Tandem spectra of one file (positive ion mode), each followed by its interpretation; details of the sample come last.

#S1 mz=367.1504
144.0809 54 C10H10N+
156.0810 57 C11H10N+
170.0598 35 C11H8NO+
184.0760 34 C12H10NO+
188.0705 59 C11H10NO2+
202.0865 42 C12H12NO2+
229.0973 65 C13H13N2O2+
230.0813 100 C13H12NO3+
247.1081 55 C13H15N2O3+
367.1503 28 C17H23N2O7+ (precursor)
Annotation: Level 4: C17H22N2O7 | [M+H]+. Retention time: 0.5 min.

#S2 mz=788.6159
86.0965 11 C5H12N+
120.9662 11
124.9999 5 C2H6O4P+
164.0084 11
184.0734 100 C5H15NO4P+
Annotation: Fragments are those of a phosphatidylcholine. Mass fits PC 36:1, C44H86NO8P, as [M+H]+. Retention time: 9.1 min.

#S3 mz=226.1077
138.0921 3
169.0730 4
183.0897 5
184.0969 100 C9H14NO3+ (C2H2O lost)
185.0999 4
208.0970 10 C11H14NO3+ (H2O lost)
211.0842 25 C10H13NO4+•
226.1078 54 C11H16NO4+ (precursor)
Annotation: Ion C11H16NO4+, likely [M+H]+ of C11H15NO4; structure open. Retention time: 2.9 min.
Candidates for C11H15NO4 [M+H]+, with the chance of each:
N-(3,4,5-trimethoxyphenyl)acetamide, COc1cc(NC(C)=O)cc(OC)c1OC, p=0.18
1-(2-amino-3,4,5-trimethoxyphenyl)ethanone, COc1cc(C(C)=O)c(N)c(OC)c1OC, p=0.16
other, p=0.66

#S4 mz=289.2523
67.0547 29 C5H7+
81.0701 31 C6H9+
93.0701 29 C7H9+
95.0856 28 C7H11+
107.0854 15 C8H11+
109.1019 20 C8H13+
121.1014 37 C9H13+
135.1164 24 C10H15+
271.2415 49 C20H31+ (H2O lost)
289.2525 100 C20H33O+ (precursor)
Annotation: Ion formula C20H33O+; adduct and structure open. Retention time: 7.6 min.

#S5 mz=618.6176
252.2684 17 C17H34N+
264.2684 100 C18H34N+
265.2712 5
282.2789 14 C18H36NO+
Annotation: [M+H-H2O]+ of Cer 18:1;O2/23:0, C41H81NO3 (rule-based lipid annotation). Retention time: 9.2 min.

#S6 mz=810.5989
57.0703 7
69.0702 4
71.0859 6 C5H11+
86.0965 48 C5H12N+
95.0856 9 C7H11+
146.9818 100 C2H5NaO4P+
184.0733 32
264.2676 7
605.5474 6 C37H74NaO4+
627.5314 6 C39H72NaO4+
Annotation: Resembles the [M+Na]+ spectrum of PC 34:1 (m/z 782.5670); the precursor differs by +C2H4. So [M+Na]+ of C44H86NO8P. Treat the relationship as a lead only. Retention time: 8.2 min.

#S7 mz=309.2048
67.0546 25 C5H7+
69.0702 34 C5H9+
79.0545 8 C6H7+
81.0336 53 C5H5O+
81.0701 28 C6H9+
83.0494 21 C5H7O+
95.0492 42 C6H7O+
111.0440 25 C6H7O2+
151.1118 100 C10H15O+
309.2052 30 C18H29O4+ (precursor)
Annotation: Ion formula probably C18H29O4+. Retention time: 5.3 min.

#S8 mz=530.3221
67.0548 7 C5H7+
72.0811 36 C4H10N+
81.0700 8 C6H9+
86.0966 18 C5H12N+
88.0395 51 C3H6NO2+
93.0698 8 C7H9+
104.1070 100 C5H14NO+
146.9824 19 C2H5NaO4P+
389.3063 24
471.2494 38 C22H41NaO7P+ (C3H9N lost)
Annotation: Ion formula C25H50NNaO7P+; adduct and structure open. Class: Glycerophospholipids. Retention time: 6.1 min.

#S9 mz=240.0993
57.0704 4 C4H9+
86.0965 62 C5H12N+
124.9999 70 C2H6O4P+
181.0261 40 C5H10O5P+ (C3H9N lost)
184.0735 2
240.0996 100 C8H19NO5P+ (precursor)
Annotation: Ion formula C8H19NO5P+; adduct and structure open. Class: Organic phosphoric acids and derivatives. May be an in-source fragment. Retention time: 6.1 min.

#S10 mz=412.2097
59.0841 6
70.0653 7 C4H8N+
76.9439 6
86.0967 29 C5H12N+
99.1367 6
104.1069 85 C5H14NO+
136.0611 10 C4H10NO4+
184.0733 100 C5H15NO4P+
307.0656 7
412.2087 16 C17H35NO8P+ (precursor)
Annotation: Ion C17H35NO8P+, likely [M+H]+ of C17H34NO8P; structure open. Retention time: 2.7 min.

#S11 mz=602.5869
81.0702 4
82.0653 6 C5H8N+
95.0855 3
250.2525 8 C17H32N+
262.2528 100 C18H32N+
263.2559 10
264.2683 13 C18H34N+
280.2633 9 C18H34NO+
Annotation: Ion formula C40H76NO2+; adduct and structure open. Class: Fatty Acyls. Retention time: 9.6 min.

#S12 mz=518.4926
181.0055 3
250.2525 13 C17H32N+
262.2528 100 C18H32N+
263.2569 11
280.2627 12 C18H34NO+
426.7183 3
Annotation: Ion C34H64NO2+, likely [M+H-H2O]+ of C34H65NO3; structure open. Class: Sphingolipids. Retention time: 9.9 min.

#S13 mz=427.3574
69.0703 32 C5H9+
81.0701 7 C6H9+
83.0857 13 C6H11+
165.0912 100 C10H13O2+
191.1064 9 C12H15O2+
205.1227 10 C13H17O2+
216.1430 7
412.1360 8
427.3599 11 C29H47O2+ (precursor)
Annotation: Ion formula C29H47O2+; adduct and structure open. Class: Prenol lipids. Retention time: 8.1 min.

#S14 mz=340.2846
57.0704 16 C4H9+
60.0449 31
69.0702 18 C5H9+
81.0701 14 C6H9+
83.0857 21 C6H11+
95.0856 16 C7H11+
97.1013 15 C7H13+
109.1011 12 C8H13+
298.2742 15
340.2850 100 C20H38NO3+ (precursor)
Annotation: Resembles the [M+H-H2O]+ spectrum of MG 18:1 (m/z 339.2894); the precursor differs by +N -CH. Ion formula C20H38NO3+. The scaffold is a hypothesis. Retention time: 7.2 min.

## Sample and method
Species: Mus musculus
Instrument: Q Exactive
Preparation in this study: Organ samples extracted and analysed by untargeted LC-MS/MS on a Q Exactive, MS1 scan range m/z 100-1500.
Sample: material: lung; sex: female
Project: ABX 3D Mouse Plates 22-28
Keywords: 3DMouse
